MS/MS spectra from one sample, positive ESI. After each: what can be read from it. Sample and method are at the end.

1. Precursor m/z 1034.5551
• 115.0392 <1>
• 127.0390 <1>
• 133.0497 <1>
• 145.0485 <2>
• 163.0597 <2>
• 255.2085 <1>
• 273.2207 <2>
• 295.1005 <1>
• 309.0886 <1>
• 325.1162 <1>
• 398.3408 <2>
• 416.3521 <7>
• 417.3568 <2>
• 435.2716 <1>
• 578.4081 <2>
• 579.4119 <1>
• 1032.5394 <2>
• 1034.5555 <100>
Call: Tentative: Tomatine (C50H83NO21, [M+H]+), CC1CCC2(NC1)OC1CC3C4CCC5CC(OC6OC(CO)C(OC7OC(CO)C(O)C(OC8OCC(O)C(O)C8O)C7OC7OC(CO)C(O)C(O)C7O)C(O)C6O)CCC5(C)C4CCC3(C)C1C2C, or a close isomer. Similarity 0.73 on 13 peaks. RT = 276 s.
Fragment ions: 115.0392 C5H7O3+; 127.0390 C6H7O3+; 133.0497 C5H9O4+; 145.0485 C6H9O4+; 163.0597 C6H11O5+; 255.2085 C19H27+; 273.2207 C19H29O+; 398.3408 C27H44NO+; 416.3521 C27H46NO2+; 435.2716 C25H39O6+; 1034.5555 C50H84NO21+ (precursor)

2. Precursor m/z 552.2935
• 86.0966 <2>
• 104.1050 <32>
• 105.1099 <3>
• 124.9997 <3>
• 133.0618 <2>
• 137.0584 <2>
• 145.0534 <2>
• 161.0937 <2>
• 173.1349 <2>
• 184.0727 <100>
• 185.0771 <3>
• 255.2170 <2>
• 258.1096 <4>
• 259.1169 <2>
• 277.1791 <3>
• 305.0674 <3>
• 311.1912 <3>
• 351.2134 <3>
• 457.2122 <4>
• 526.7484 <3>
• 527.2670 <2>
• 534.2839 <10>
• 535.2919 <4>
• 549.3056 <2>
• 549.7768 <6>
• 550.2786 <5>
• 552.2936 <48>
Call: Not annotated. RT = 291 s

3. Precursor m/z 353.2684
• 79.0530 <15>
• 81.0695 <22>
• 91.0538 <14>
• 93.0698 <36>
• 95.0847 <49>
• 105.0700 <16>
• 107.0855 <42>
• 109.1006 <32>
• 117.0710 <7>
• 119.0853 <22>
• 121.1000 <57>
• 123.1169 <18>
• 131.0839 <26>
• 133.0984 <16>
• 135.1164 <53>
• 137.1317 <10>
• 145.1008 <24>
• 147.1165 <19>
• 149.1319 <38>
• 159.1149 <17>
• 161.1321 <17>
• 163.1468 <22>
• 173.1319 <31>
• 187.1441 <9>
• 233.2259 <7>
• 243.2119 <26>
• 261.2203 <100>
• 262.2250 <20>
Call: Composition C21H37O4+; not identified further. Likely class: Fatty Acyls. Estimated probability 1.00. RT = 386 s.
Fragment ions: 79.0530 C6H7+; 81.0695 C6H9+; 91.0538 C7H7+; 93.0698 C7H9+; 95.0847 C7H11+; 105.0700 C8H9+; 107.0855 C8H11+; 109.1006 C8H13+; 119.0853 C9H11+; 121.1000 C9H13+; 123.1169 C9H15+; 135.1164 C10H15+; 137.1317 C10H17+; 145.1008 C11H13+; 147.1165 C11H15+; 149.1319 C11H17+; 161.1321 C12H17+; 163.1468 C12H19+; 173.1319 C13H17+; 233.2259 C17H29+; 261.2203 C18H29O+ loss of C3H8O3

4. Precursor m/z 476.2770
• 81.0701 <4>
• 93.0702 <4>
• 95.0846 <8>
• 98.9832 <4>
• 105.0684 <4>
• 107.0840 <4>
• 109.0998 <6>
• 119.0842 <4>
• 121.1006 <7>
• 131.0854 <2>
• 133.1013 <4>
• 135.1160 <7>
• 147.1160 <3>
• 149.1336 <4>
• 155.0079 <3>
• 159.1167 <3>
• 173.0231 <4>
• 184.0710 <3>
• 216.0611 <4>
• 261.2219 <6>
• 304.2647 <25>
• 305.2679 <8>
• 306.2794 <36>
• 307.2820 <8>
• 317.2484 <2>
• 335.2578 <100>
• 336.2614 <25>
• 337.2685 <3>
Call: Level 3: LPE 18:3 | C23H42NO7P | [M+H]+. RT = 389 s.
Fragment ions: 81.0701 C6H9+; 93.0702 C7H9+; 95.0846 C7H11+; 109.0998 C8H13+; 121.1006 C9H13+; 133.1013 C10H13+; 135.1160 C10H15+; 306.2794 C20H36NO+; 335.2578 C21H35O3+

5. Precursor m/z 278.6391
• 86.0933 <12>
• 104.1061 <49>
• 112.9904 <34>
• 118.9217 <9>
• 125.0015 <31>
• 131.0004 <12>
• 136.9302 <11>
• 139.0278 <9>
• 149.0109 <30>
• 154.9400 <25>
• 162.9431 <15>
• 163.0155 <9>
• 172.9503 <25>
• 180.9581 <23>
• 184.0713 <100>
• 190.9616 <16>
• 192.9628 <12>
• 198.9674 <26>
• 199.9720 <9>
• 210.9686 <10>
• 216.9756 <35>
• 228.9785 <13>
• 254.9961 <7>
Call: No annotation. RT = 392 s

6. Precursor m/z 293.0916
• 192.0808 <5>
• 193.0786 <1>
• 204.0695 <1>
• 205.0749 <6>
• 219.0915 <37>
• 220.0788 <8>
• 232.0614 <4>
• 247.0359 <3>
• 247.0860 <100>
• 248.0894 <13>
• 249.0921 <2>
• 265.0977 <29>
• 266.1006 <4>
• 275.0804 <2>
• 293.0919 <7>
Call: Ion C17H13N2O3+, likely [M+H]+ of C17H12N2O3; structure open. Estimated probability 0.99. RT = 320 s.
Fragment ions: 192.0808 C14H10N+; 205.0749 C14H9N2+ loss of C3H4O3; 219.0915 C15H11N2+ loss of C2H2O3; 247.0860 C16H11N2O+ loss of CH2O2; 293.0919 C17H13N2O3+ (precursor)
Candidates for C17H12N2O3 [M+H]+, with the chance of each: Cc1ccc(-c2nc(C(=O)O)cc3c2[nH]c2ccccc23)o1 (in silico) (0.17); O=C(O)Cc1c2ccccc2n2c1[nH]c(=O)c1ccccc12 (0.06); none of these (0.77)

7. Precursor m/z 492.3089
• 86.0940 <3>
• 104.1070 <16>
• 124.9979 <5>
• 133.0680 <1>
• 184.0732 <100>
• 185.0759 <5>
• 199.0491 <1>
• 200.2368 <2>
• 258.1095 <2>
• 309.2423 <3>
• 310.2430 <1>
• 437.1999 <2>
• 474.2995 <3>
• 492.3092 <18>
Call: Fragments are those of a lysophosphatidylcholine. Mass fits LPC 16:2, C24H46NO7P, as [M+H]+. RT = 377 s.
Fragment ions: 104.1070 C5H14NO+; 184.0732 C5H15NO4P+; 492.3092 C24H47NO7P+ (precursor)

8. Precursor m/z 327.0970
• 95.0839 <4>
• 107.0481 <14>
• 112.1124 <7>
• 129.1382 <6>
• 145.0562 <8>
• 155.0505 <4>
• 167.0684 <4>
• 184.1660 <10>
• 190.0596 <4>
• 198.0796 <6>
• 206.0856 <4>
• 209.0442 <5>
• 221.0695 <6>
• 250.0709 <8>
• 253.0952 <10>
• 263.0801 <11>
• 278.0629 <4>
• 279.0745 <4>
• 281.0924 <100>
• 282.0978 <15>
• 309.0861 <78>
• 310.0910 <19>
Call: Ion C17H15N2O5+, likely [M+H]+ of C17H14N2O5; structure open. Estimated probability 0.96. RT = 285 s.
Fragment ions: 107.0481 C7H7O+; 209.0442 C10H9O5+; 221.0695 C14H9N2O+; 250.0709 C12H12NO5+ loss of C5H3N; 253.0952 C15H13N2O2+ loss of C2H2O3; 263.0801 C16H11N2O2+ loss of CH2O2 + H2O; 281.0924 C16H13N2O3+ loss of CH2O2; 309.0861 C17H13N2O4+ loss of H2O

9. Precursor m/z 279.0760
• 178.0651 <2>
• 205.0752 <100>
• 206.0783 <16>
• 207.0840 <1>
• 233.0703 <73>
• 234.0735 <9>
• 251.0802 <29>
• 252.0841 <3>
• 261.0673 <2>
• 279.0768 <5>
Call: Ion C16H11N2O3+, likely [M+H]+ of C16H10N2O3; structure open. Estimated probability 0.99. RT = 308 s.
Fragment ions: 205.0752 C14H9N2+ loss of C2H2O3; 233.0703 C15H9N2O+ loss of CH2O2; 251.0802 C15H11N2O2+ loss of CO; 279.0768 C16H11N2O3+ (precursor)
Candidates for C16H10N2O3 [M+H]+, with the chance of each: 1-(furan-3-yl)-9H-pyrido[3,4-b]indole-3-carboxylic acid, O=C(O)c1cc2c([nH]c3ccccc32)c(-c2ccoc2)n1 (0.17); Dehydroxymethylflazine, O=C(O)c1cc2c([nH]c3ccccc32)c(-c2ccco2)n1 (0.15); none of these (0.68)

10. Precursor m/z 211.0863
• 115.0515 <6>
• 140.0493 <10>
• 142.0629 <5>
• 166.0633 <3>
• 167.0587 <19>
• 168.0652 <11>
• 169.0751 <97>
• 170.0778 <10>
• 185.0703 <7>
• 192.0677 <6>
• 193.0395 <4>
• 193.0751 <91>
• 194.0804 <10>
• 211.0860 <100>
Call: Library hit: 1-acetyl beta carboline; C13H10N2O; [M+H]+; c12[nH]c3ccccc3c1ccnc2C(C)=O. (Harmala alkaloids). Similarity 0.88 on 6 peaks. RT = 319 s.
Fragment ions: 167.0587 C11H7N2+ loss of C2H4O; 169.0751 C11H9N2+ loss of C2H2O; 185.0703 C11H9N2O+ loss of C2H2; 193.0751 C13H9N2+ loss of H2O; 211.0860 C13H11N2O+ (precursor)

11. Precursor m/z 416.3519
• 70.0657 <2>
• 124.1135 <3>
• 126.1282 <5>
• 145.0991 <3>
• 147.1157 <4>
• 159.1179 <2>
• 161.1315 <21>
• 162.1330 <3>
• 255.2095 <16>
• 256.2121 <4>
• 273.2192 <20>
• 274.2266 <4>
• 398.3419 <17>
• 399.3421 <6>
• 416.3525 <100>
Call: C27H45NO2, seen as [M+H]+. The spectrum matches Tomatidine, CC1CCC2(NC1)OC1CC3C4CCC5CC(O)CCC5(C)C4CCC3(C)C1C2C (MSI level 2). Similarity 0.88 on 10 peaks. RT = 334 s.
Fragment ions: 70.0657 C4H8N+; 126.1282 C8H16N+; 147.1157 C11H15+; 161.1315 C12H17+; 255.2095 C19H27+; 273.2192 C19H29O+; 398.3419 C27H44NO+ loss of H2O; 416.3525 C27H46NO2+ (precursor)

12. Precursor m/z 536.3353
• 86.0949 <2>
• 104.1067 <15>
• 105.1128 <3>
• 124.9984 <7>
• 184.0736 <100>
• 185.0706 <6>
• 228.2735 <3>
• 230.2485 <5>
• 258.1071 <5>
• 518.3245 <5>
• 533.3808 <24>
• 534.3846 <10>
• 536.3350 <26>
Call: No annotation. RT = 369 s

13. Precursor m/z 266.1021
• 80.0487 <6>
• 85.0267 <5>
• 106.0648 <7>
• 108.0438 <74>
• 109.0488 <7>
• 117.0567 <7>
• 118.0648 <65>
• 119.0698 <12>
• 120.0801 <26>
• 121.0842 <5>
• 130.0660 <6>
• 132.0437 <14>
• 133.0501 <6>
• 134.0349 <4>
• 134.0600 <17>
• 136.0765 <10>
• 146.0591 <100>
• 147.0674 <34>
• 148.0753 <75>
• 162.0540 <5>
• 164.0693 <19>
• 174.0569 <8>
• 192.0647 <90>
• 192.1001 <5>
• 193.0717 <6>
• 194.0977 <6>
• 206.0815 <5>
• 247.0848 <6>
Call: Ion C13H16NO5+, likely [M+H]+ of C13H15NO5; structure open. Estimated probability 0.91. RT = 283 s.
Fragment ions: 80.0487 C5H6N+; 106.0648 C7H8N+; 108.0438 C6H6NO+; 118.0648 C8H8N+; 120.0801 C8H10N+; 132.0437 C8H6NO+; 134.0600 C8H8NO+; 146.0591 C9H8NO+; 147.0674 C9H9NO+•; 148.0753 C9H10NO+; 162.0540 C9H8NO2+; 164.0693 C9H10NO2+; 192.0647 C10H10NO3+ loss of C3H6O2; 192.1001 C11H14NO2+ loss of C2H2O3; 206.0815 C11H12NO3+ loss of C2H4O2

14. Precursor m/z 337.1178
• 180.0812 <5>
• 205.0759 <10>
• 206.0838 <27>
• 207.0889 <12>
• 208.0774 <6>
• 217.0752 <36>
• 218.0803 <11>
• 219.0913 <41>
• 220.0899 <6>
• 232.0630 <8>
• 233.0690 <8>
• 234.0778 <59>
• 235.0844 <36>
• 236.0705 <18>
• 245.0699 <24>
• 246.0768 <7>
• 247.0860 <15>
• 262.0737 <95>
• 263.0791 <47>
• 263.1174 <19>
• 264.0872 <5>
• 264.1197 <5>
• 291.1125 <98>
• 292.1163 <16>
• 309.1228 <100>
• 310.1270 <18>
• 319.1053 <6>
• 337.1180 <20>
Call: Ion C19H17N2O4+, likely [M+H]+ of C19H16N2O4; structure open. Estimated probability 0.97. RT = 344 s.
Fragment ions: 205.0759 C14H9N2+; 206.0838 C14H10N2+•; 217.0752 C15H9N2+; 219.0913 C15H11N2+; 233.0690 C15H9N2O+; 234.0778 C15H10N2O+•; 235.0844 C15H11N2O+; 236.0705 C15H10NO2+; 245.0699 C16H9N2O+ loss of C3H8O3; 247.0860 C16H11N2O+ loss of C3H6O3; 262.0737 C16H10N2O2+•; 263.1174 C17H15N2O+ loss of C2H2O3; 291.1125 C18H15N2O2+ loss of CH2O2; 309.1228 C18H17N2O3+ loss of CO; 319.1053 C19H15N2O3+ loss of H2O; 337.1180 C19H17N2O4+ (precursor)
Candidates for C19H16N2O4 [M+H]+, with the chance of each: CCOCc1ccc(-c2nc(C(=O)O)cc3c2[nH]c2ccccc23)o1 (in silico) (0.12); none of these (0.88)

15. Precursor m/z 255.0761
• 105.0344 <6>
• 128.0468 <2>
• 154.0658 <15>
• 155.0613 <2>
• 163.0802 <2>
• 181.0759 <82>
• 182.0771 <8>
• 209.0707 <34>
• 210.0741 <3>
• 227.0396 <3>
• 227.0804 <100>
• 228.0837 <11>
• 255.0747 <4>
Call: Ion C14H11N2O3+, likely [M+H]+ of C14H10N2O3; structure open. Estimated probability 1.00. RT = 303 s.
Fragment ions: 181.0759 C12H9N2+ loss of C2H2O3; 209.0707 C13H9N2O+ loss of CH2O2; 227.0804 C13H11N2O2+ loss of CO; 255.0747 C14H11N2O3+ (precursor)
Candidates for C14H10N2O3 [M+H]+, with the chance of each: 9H-Pyrido(3,4-b)indole-3-carboxylic acid, 1-acetyl-, CC(=O)c1nc(C(=O)O)cc2c1[nH]c1ccccc12 (0.15); O=C(O)c1cc2c([nH]c3ccccc32)c(C=CO)n1 (in silico) (0.10); none of these (0.75)

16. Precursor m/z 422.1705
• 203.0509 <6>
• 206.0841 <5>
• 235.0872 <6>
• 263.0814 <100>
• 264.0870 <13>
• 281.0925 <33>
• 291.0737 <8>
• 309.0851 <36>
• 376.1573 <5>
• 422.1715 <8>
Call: Ion C23H24N3O5+, likely [M+H]+ of C23H23N3O5; structure open. Estimated probability 0.90. RT = 356 s.
Fragment ions: 263.0814 C16H11N2O2+; 281.0925 C16H13N2O3+; 291.0737 C17H11N2O3+; 309.0851 C17H13N2O4+; 422.1715 C23H24N3O5+ (precursor)
Candidates for C23H23N3O5 [M+H]+, with the chance of each: CC(C)CC(NC(=O)c1cc2c([nH]c3ccccc32)c(-c2ccc(CO)o2)n1)C(=O)O (in silico) (0.11); CCC(C)C(NC(=O)c1cc2c([nH]c3ccccc32)c(-c2ccc(CO)o2)n1)C(=O)O (in silico) (0.08); none of these (0.81)

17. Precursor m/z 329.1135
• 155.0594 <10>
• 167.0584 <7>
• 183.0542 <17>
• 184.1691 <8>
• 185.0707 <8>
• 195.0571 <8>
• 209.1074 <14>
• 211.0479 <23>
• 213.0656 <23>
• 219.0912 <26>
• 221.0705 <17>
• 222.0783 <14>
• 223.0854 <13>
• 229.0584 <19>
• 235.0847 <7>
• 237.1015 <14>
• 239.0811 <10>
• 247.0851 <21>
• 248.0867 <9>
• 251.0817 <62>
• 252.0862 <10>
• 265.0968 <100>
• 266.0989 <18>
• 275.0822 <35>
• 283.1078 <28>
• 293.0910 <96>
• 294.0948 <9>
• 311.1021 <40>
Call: Ion C17H17N2O5+, likely [M+H]+ of C17H16N2O5; structure open. Likely class: Harmala alkaloids. Estimated probability 0.99. RT = 276 s.
Fragment ions: 155.0594 C10H7N2+; 183.0542 C11H7N2O+; 185.0707 C11H9N2O+; 209.1074 C14H13N2+; 213.0656 C12H9N2O2+; 219.0912 C15H11N2+; 221.0705 C14H9N2O+; 222.0783 C14H10N2O+•; 223.0854 C14H11N2O+; 235.0847 C15H11N2O+ loss of C2H6O4; 237.1015 C15H13N2O+ loss of C2H4O4; 239.0811 C14H11N2O2+ loss of C3H6O3; 247.0851 C16H11N2O+ loss of CH6O4; 251.0817 C15H11N2O2+ loss of C2H6O3; 265.0968 C16H13N2O2+ loss of CH2O2 + H2O; 283.1078 C16H15N2O3+ loss of CH2O2; 293.0910 C17H13N2O3+ loss of 2 H2O; 311.1021 C17H15N2O4+ loss of H2O
Candidates for C17H16N2O5 [M+H]+, with the chance of each: O=C(O)c1cc2c([nH]c3ccccc32)c(C(=O)CCC(O)CO)n1 (in silico) (0.17); none of these (0.83)

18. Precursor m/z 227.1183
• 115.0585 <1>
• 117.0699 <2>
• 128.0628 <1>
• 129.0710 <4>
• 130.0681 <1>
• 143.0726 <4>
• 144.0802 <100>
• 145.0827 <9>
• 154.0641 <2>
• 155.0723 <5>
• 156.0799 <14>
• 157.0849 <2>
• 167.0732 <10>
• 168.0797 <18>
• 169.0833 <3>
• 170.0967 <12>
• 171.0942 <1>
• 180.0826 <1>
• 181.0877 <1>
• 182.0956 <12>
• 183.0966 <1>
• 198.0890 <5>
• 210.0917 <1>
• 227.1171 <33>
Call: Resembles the [M+H]+ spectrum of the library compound (O=C1CCCC2c3[nH]c4ccccc4c3CCN12, m/z 241.1335); the precursor differs by -CH2. So [M+H]+ of C14H14N2O. Reads as one CH2 fewer (demethylated form or lower homolog). The link is tentative. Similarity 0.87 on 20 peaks. RT = 280 s.
Fragment ions: 117.0699 C9H9+; 144.0802 C10H10N+ loss of C4H5NO; 154.0641 C11H8N+ loss of C3H7NO; 156.0799 C11H10N+ loss of C3H5NO; 168.0797 C12H10N+ loss of C2H5NO; 170.0967 C12H12N+ loss of C2H3NO; 182.0956 C13H12N+ loss of CH3NO; 227.1171 C14H15N2O+ (precursor)

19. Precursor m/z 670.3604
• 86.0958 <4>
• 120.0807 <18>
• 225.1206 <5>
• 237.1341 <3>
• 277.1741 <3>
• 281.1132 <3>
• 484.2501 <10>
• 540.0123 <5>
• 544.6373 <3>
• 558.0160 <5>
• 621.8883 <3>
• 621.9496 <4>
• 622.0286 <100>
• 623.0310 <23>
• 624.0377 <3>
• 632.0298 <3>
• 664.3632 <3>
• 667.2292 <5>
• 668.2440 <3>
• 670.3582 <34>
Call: Unassigned. RT = 288 s

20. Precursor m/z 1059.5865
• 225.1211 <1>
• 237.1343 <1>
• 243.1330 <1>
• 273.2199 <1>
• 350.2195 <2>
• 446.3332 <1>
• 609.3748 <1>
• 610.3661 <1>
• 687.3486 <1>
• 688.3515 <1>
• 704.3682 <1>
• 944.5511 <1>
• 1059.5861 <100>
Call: Not annotated. RT = 293 s

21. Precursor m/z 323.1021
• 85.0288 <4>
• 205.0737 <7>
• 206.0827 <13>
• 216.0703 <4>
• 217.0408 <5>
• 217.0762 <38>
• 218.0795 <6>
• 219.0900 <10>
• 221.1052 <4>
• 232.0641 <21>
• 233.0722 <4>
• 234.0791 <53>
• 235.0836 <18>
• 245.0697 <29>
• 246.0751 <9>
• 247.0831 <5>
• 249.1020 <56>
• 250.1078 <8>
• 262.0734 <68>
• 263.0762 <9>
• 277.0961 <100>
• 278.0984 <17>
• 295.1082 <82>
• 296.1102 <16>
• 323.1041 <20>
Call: Ion C18H15N2O4+, likely [M+H]+ of C18H14N2O4; structure open. Estimated probability 1.00. RT = 322 s.
Fragment ions: 206.0827 C14H10N2+•; 217.0762 C15H9N2+; 219.0900 C15H11N2+; 221.1052 C15H13N2+; 234.0791 C15H10N2O+•; 245.0697 C16H9N2O+ loss of C2H6O3; 249.1020 C16H13N2O+ loss of C2H2O3; 262.0734 C16H10N2O2+•; 277.0961 C17H13N2O2+ loss of CH2O2; 295.1082 C17H15N2O3+ loss of CO; 323.1041 C18H15N2O4+ (precursor)
Candidates for C18H14N2O4 [M+H]+, with the chance of each: Flazine methyl ether, COCc1ccc(-c2nc(C(=O)O)cc3c2[nH]c2ccccc23)o1 (0.47); none of these (0.53)

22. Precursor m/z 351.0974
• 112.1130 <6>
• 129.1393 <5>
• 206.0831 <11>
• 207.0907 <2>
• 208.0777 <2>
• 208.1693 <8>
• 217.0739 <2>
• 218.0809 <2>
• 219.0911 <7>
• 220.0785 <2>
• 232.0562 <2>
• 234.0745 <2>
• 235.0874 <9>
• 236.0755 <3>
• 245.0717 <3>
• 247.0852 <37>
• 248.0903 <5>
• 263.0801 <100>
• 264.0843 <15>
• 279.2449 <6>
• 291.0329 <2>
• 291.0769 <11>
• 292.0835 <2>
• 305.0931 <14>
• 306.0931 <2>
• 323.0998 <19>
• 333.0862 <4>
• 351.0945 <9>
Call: Ion C19H15N2O5+, likely [M+H]+ of C19H14N2O5; structure open. Estimated probability 0.94. RT = 346 s.
Fragment ions: 206.0831 C14H10N2+•; 219.0911 C15H11N2+; 247.0852 C16H11N2O+; 263.0801 C16H11N2O2+ loss of C3H4O3; 291.0769 C17H11N2O3+ loss of C2H4O2; 323.0998 C18H15N2O4+ loss of CO; 333.0862 C19H13N2O4+ loss of H2O; 351.0945 C19H15N2O5+ (precursor)

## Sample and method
Source given for the study: food metagenome
Mass spectrometer: maXis
This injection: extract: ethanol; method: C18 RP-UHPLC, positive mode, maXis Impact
Dataset: GFOP - Food - Plate8 normalLQ
Keywords: Global FoodOmics, GFOP, food, beverage, liquid, metabolome
MassIVE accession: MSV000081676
